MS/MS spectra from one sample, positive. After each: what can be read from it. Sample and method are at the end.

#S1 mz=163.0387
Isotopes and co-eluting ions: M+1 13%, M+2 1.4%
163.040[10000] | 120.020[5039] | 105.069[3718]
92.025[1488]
Composition C9H7O3+; not identified further. (p = 0.91). Elutes at 31.0 min. CE 15.
Structure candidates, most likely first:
- 0.18 3,11-dioxatricyclo[6.2.1.02,7]undeca-1,7,9-trien-5-one, O=C1COc2c(c3ccc2o3)C1 as [M+H]+
- 0.07 methyl 4-formylcyclohexa-1,3-dien-5-yne-1-carboxylate, COC(=O)c1c#cc(C=O)cc1 as [M+H]+
- 0.07 Syringic acid, COc1cc(C(=O)O)cc(OC)c1O as [M+H-2H2O]+
- 0.68 none of these

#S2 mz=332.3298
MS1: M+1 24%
332.327[10000] "C23H42N+ precursor" | 91.054[4729] "C7H7+" | 240.268[4663] "C16H34N+"
224.122[592] | 315.246[518] | 241.271[488]
92.057[433] | 173.080[429] | 162.044[399]
301.931[385] | 95.017[381] | 131.084[355] "C10H11+"
93.033[354] | 109.104[324] | 142.116[311]
149.027[281] | 226.059[281] | 128.059[266]
[M]+ of C23H42N: Benzyl-dimethyl-tetradecylammonium, CCCCCCCCCCCCCC[N+](C)(C)Cc1ccccc1, or an isomer much like it. Class: Benzene and substituted derivatives. (p = 0.99). Elutes at 31.6 min. CE 15.
Structure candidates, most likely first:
- 0.44 Benzyl-dimethyl-tetradecylammonium, CCCCCCCCCCCCCC[N+](C)(C)Cc1ccccc1 as [M]+
- 0.07 N-benzylhexadecan-1-amine, CCCCCCCCCCCCCCCCNCc1ccccc1 as [M+H]+
- 0.06 Piptamine(antibiotic), CCCCCCCCCCCCCCCN(C)Cc1ccccc1 as [M+H]+
- 0.43 none of these

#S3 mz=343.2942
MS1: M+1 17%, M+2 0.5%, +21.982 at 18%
240.232[10000] "C15H30NO+" | 241.235[1478]
Composition C19H39N2O3+; not identified further. Class: Carboxylic acids and derivatives. (p = 1.00). Elutes at 29.8 min. CE 15.

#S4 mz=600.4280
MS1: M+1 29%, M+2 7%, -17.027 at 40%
227.200[10000] "C14H27O2+" | 228.204[1465]
C29H62NO11+; most likely C29H58O11 as [M+NH4]+. No structure assigned. (p = 0.94). Elutes at 30.8 min. CE 15.
Structure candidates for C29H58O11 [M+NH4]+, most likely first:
- 0.05 CCCCCCCCCCCC(=O)OCCOCCOCCOCCOCC(O)COCCOCCOCCO (in silico)
- 0.04 CCCCCCCCCCCC(=O)OCCOCC(O)COCCOCCOCCOCCOCCOCCO (in silico)
- 0.03 CCCCCCCCCCCC(=O)OCCOCCOCCOCCOCCOCCOCCOCC(O)CO (in silico)
- 0.03 CCCCCCCCCCCC(=O)OCCOCCOCCOCC(O)COCCOCCOCCOCCO (in silico)
- 0.85 none of these

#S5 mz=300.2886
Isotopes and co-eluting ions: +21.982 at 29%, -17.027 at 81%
240.231[10000] "C15H30NO+" | 241.239[1232] | 91.054[991] "C7H7+"
288.161[847] | 289.170[718] | 224.915[674]
143.083[660] | 284.292[632] | 274.287[488]
288.293[445] | 248.134[444] | 212.234[431] "C14H30N+"
254.115[416] | 268.976[416] | 287.178[416]
241.147[402]
Composition C18H38NO2+; not identified further. (p = 0.94). Elutes at 30.1 min. CE 15.

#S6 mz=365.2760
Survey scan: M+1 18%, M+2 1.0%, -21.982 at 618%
307.272[10000] | 365.277[4429] "C19H38N2NaO3+ precursor" | 262.216[4082]
240.234[3755] | 126.052[1735] "C4H9NNaO2+" | 308.275[1377]
240.225[1240] | 179.027[463] | 263.214[463] "C16H27N2O+"
219.186[410]
[M+Na]+ of C19H38N2O3: Lauramidopropyl betaine, CCCCCCCCCCCC(=O)NCCC[N+](C)(C)CC(=O)[O-], or an isomer much like it. (p = 1.00). Elutes at 29.9 min. CE 15.
Structure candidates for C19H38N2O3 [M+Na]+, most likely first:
- 1.00 Lauramidopropyl betaine, CCCCCCCCCCCC(=O)NCCC[N+](C)(C)CC(=O)[O-]
- 0.00 none of these

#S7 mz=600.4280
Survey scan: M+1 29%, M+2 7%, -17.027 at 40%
227.200[10000] "C14H27O2+" | 228.202[1619] | 133.086[529] "C6H13O3+"
89.060[447] "C4H9O2+" | 583.400[401] "C29H59O11+"
C29H62NO11+; most likely C29H58O11 as [M+NH4]+. No structure assigned. (p = 0.95). Elutes at 30.8 min. CE 15.
Structure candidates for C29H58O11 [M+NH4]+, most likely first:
- 0.05 CCCCCCCCCCCC(=O)OCCOCCOCCOCCOCC(O)COCCOCCOCCO (in silico)
- 0.04 CCCCCCCCCCCC(=O)OCCOCC(O)COCCOCCOCCOCCOCCOCCO (in silico)
- 0.03 CCCCCCCCCCCC(=O)OCCOCCOCCOCCOCCOCCOCCOCC(O)CO (in silico)
- 0.03 CCCCCCCCCCCC(=O)OCCOCCOCCOCC(O)COCCOCCOCCOCCO (in silico)
- 0.85 none of these

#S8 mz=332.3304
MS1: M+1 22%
332.330[10000] "C23H42N+ precursor" | 240.268[6909] "C16H34N+" | 91.054[3687] "C7H7+"
241.271[1149]
[M]+ of C23H42N: Benzyl-dimethyl-tetradecylammonium, CCCCCCCCCCCCCC[N+](C)(C)Cc1ccccc1, or an isomer much like it. (p = 0.97). Elutes at 30.3 min. CE 15.
Structure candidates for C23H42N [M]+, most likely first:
- 0.97 Benzyl-dimethyl-tetradecylammonium, CCCCCCCCCCCCCC[N+](C)(C)Cc1ccccc1
- 0.03 none of these

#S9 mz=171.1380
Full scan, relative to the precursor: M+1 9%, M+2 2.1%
57.034[10000] "C3H5O+" | 171.138[8276] "C10H19O2+ precursor" | 91.053[7622] "C7H7+"
128.063[7188] | 99.044[6533] "C5H7O2+"
Composition C10H19O2+; not identified further. May be an in-source fragment. (p = 0.96). Elutes at 31.4 min. CE 15.

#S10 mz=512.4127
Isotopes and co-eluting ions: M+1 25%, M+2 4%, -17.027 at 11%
227.201[10000] "C14H27O2+" | 89.060[1980] "C4H9O2+" | 228.203[1478]
495.385[1335] "C26H55O8+" | 177.112[650] "C8H17O4+" | 133.084[544] "C6H13O3+"
136.061[452] | 229.207[429] | 133.088[426]
512.411[411] "C26H58NO8+ precursor"
C26H58NO8+; most likely C26H54O8 as [M+NH4]+. No structure assigned. (p = 0.95). Elutes at 30.7 min. CE 15.
Structure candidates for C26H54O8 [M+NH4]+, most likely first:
- 0.49 Dodecylheptaglycol, CCCCCCCCCCCCOCCOCCOCCOCCOCCOCCOCCO
- 0.51 none of these

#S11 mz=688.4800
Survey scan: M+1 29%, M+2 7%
227.200[10000] "C14H27O2+" | 228.203[1289] | 671.463[466]
C33H70NO13+; most likely C33H66O13 as [M+NH4]+. No structure assigned. (p = 0.92). Elutes at 30.7 min. CE 15.
Structure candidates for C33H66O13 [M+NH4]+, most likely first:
- 0.09 CCCCCCCCCCCC(=O)OCCOCCOCCOCCOCCOCC(O)COCCOCCOCCOCCO (in silico)
- 0.05 CCCCCCCCCCCC(=O)OCCOCCOCCOCCOCCOCCOCCOCCOCCOCC(O)CO (in silico)
- 0.86 none of these

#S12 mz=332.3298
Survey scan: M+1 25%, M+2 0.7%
240.269[10000] "C16H34N+" | 332.330[7666] "C23H42N+ precursor" | 91.055[3906] "C7H7+"
241.274[1133] | 241.266[661] | 92.059[602]
105.070[590] "C8H9+" | 147.041[506] | 83.086[433] "C6H11+"
145.102[433] "C11H13+" | 257.127[433] | 287.315[421]
328.167[421] | 119.087[409]
[M]+ of C23H42N: Benzyl-dimethyl-tetradecylammonium, CCCCCCCCCCCCCC[N+](C)(C)Cc1ccccc1, or an isomer much like it. (p = 0.91). Elutes at 30.9 min. CE 15.
Structure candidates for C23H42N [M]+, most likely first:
- 0.91 Benzyl-dimethyl-tetradecylammonium, CCCCCCCCCCCCCC[N+](C)(C)Cc1ccccc1
- 0.09 none of these

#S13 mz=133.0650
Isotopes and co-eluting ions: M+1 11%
79.053[10000] "C6H7+" | 89.040[9746] "C7H5+" | 118.043[8701]
101.037[7002] "C8H5+" | 105.071[4500] "C8H9+" | 90.046[4250]
77.038[3750] "C6H5+"
Composition C9H9O+; not identified further. May be an in-source fragment. (p = 0.94). Elutes at 31.6 min. CE 15.

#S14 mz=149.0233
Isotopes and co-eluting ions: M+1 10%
93.033[10000] "C6H5O+" | 98.915[7231] | 121.026[4460] "C7H5O2+"
56.915[4275] | 105.070[2307]
Composition C8H5O3+; not identified further. (p = 1.00). Elutes at 30.0 min. CE 15.

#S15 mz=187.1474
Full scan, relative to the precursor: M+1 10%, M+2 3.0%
145.101[10000] "C11H13+" | 131.085[7568] "C10H11+" | 119.084[3516] "C9H11+"
117.070[3030] "C9H9+" | 106.071[2109] | 105.069[2007] "C8H9+"
144.091[1786] | 157.101[1677] "C12H13+" | 159.120[1569]
164.038[1406] | 79.053[1353] "C6H7+" | 149.093[1245]
121.098[1136] | 161.040[1082] | 119.144[974]
187.150[865] | 171.117[812] "C13H15+" | 175.125[812]
Composition C14H19+; not identified further. (p = 1.00). Elutes at 29.2 min. CE 15.

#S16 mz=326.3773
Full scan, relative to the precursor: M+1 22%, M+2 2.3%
326.376[10000] "C22H48N+ precursor" | 186.221[1985] "C12H28N+" | 268.261[636]
187.226[351] | 184.204[186] "C12H26N+" | 297.044[134]
81.070[100] | 238.005[82] | 269.268[82]
[M]+ of C22H48N: Didecyl-dimethylammonium, CCCCCCCCCC[N+](C)(C)CCCCCCCCCC, or an isomer much like it. (p = 0.95). Elutes at 30.5 min. CE 15.
Structure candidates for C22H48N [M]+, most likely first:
- 0.44 Didecyl-dimethylammonium, CCCCCCCCCC[N+](C)(C)CCCCCCCCCC
- 0.56 none of these

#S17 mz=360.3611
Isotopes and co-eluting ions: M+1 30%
360.361[10000] "C25H46N+ precursor" | 268.299[5103] "C18H38N+" | 91.054[2069] "C7H7+"
269.302[808]
[M]+ of C25H46N: Cetalkonium, CCCCCCCCCCCCCCCC[N+](C)(C)Cc1ccccc1, or an isomer much like it. Class: Benzene and substituted derivatives. (p = 0.97). Elutes at 31.2 min. CE 15.
Structure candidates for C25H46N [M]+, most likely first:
- 0.97 Cetalkonium, CCCCCCCCCCCCCCCC[N+](C)(C)Cc1ccccc1
- 0.03 none of these

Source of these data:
Instrument: Waters SYNAPT G2-S
